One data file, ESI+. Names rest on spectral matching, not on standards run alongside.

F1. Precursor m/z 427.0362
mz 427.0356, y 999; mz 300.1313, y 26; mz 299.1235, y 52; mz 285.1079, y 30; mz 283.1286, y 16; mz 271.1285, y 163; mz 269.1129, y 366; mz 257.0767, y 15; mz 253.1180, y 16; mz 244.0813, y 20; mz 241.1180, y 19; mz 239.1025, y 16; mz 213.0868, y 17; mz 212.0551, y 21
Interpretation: Not annotated. Retention 121 s.

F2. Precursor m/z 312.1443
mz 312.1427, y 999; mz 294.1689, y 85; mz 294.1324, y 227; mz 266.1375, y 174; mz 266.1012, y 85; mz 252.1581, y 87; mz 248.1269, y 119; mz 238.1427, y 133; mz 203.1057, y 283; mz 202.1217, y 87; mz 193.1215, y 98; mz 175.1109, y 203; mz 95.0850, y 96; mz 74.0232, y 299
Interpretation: C15H22NO6+; most likely C15H21NO6 as [M+H]+. No structure assigned. Retention 136 s.
Chance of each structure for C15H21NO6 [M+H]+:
- Domoic acid, CC(=CC=CC(C)C(=O)O)C1CNC(C(=O)O)C1CC(=O)O: 0.28
- not listed: 0.72

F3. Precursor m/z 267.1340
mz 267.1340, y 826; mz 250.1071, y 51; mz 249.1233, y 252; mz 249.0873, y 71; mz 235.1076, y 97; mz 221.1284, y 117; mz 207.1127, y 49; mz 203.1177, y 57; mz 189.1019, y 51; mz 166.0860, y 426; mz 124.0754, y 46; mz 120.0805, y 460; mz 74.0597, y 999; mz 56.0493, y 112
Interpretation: Formula C13H18N2O4, ion [M+H]+. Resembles H-Thr-Phe-OH (CC(O)C(N)C(=O)NC(Cc1ccccc1)C(=O)O) but not peak for peak; possibly an isomer. Class: Organic acids and derivatives / Carboxylic acids and derivatives. Retention 144 s.

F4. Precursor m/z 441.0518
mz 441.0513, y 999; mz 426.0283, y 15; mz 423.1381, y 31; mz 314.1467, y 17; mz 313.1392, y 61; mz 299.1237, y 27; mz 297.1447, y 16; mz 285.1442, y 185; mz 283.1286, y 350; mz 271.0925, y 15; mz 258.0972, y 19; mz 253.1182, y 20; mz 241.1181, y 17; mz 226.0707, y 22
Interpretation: No annotation. Retention 147 s.

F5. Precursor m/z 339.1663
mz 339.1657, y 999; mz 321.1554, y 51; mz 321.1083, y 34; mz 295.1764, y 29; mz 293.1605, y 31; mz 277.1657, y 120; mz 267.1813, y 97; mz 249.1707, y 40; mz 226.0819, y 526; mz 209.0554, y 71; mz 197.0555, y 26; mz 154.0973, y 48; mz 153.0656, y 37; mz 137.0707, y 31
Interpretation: Best ion formula, uncertain: C15H23N4O5+. Retention 148 s.

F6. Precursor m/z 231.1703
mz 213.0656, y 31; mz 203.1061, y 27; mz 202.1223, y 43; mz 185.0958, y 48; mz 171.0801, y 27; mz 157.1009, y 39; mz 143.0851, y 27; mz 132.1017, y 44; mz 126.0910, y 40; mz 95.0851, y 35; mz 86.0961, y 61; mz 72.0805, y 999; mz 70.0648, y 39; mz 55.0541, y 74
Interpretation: C11H23N2O3+; most likely C11H22N2O3 as [M+H]+. No structure assigned. Likely class: Carboxylic acids and derivatives. Retention 148 s.
Chance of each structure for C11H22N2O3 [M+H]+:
- Valylleucine, CC(C)CC(NC(=O)C(N)C(C)C)C(=O)O: 0.08
- ValylIsoleucine, CCC(C)C(NC(=O)C(N)C(C)C)C(=O)O: 0.05
- not listed: 0.87

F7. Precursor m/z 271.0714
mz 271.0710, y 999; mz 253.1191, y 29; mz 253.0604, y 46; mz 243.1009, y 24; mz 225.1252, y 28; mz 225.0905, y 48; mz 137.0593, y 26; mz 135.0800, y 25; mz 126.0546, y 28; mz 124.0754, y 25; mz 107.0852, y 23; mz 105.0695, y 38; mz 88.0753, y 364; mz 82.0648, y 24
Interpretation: The ion is best explained as C14H11N2O4+. Retention 152 s.

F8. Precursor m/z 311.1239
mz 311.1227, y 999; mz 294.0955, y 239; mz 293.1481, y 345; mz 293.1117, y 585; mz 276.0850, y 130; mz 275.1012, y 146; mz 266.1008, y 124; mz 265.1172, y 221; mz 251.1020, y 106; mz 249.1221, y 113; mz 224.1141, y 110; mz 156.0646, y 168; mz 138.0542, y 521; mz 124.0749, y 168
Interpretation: Ion formula C14H19N2O6+; adduct and structure open. Retention 159 s.

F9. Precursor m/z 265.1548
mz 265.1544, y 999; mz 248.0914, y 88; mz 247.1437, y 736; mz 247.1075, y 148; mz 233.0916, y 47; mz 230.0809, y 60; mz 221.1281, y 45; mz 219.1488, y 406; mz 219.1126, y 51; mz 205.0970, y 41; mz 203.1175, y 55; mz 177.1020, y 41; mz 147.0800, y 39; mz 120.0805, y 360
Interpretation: Ion formula C14H21N2O3+; adduct and structure open. Retention 160 s.

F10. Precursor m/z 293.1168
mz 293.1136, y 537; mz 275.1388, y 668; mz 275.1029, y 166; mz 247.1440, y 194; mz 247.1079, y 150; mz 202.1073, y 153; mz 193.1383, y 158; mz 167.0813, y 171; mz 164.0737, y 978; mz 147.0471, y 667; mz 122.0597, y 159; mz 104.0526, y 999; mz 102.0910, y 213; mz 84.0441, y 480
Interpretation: C11H21N2O5S+; most likely C11H20N2O5S as [M+H]+. No structure assigned. Likely class: Carboxylic acids and derivatives. Retention 160 s.
Chance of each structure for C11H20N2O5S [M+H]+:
- COC(=O)C(CCSC)NC(=O)CCC(N)C(=O)O (in silico): 0.16
- not listed: 0.84

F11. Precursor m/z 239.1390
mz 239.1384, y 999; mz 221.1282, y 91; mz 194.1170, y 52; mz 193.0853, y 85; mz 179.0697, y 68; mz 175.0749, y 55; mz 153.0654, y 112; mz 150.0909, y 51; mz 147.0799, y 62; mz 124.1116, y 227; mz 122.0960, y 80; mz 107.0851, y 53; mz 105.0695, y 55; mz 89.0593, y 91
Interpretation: C12H19N2O3+; most likely C12H18N2O3 as [M+H]+. No structure assigned. Retention 166 s.

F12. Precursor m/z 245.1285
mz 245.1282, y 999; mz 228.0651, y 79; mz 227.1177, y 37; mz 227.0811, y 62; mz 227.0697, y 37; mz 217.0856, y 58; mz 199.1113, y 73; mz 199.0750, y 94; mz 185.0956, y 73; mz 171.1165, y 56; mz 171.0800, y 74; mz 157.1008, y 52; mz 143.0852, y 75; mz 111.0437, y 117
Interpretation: Ion formula C14H17N2O2+; adduct and structure open. Retention 169 s.

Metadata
MS platform: Orbitrap Fusion Lumos
Material: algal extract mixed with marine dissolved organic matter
Method: positive mode, MS2, Orbitrap Fusion Lumos
Title: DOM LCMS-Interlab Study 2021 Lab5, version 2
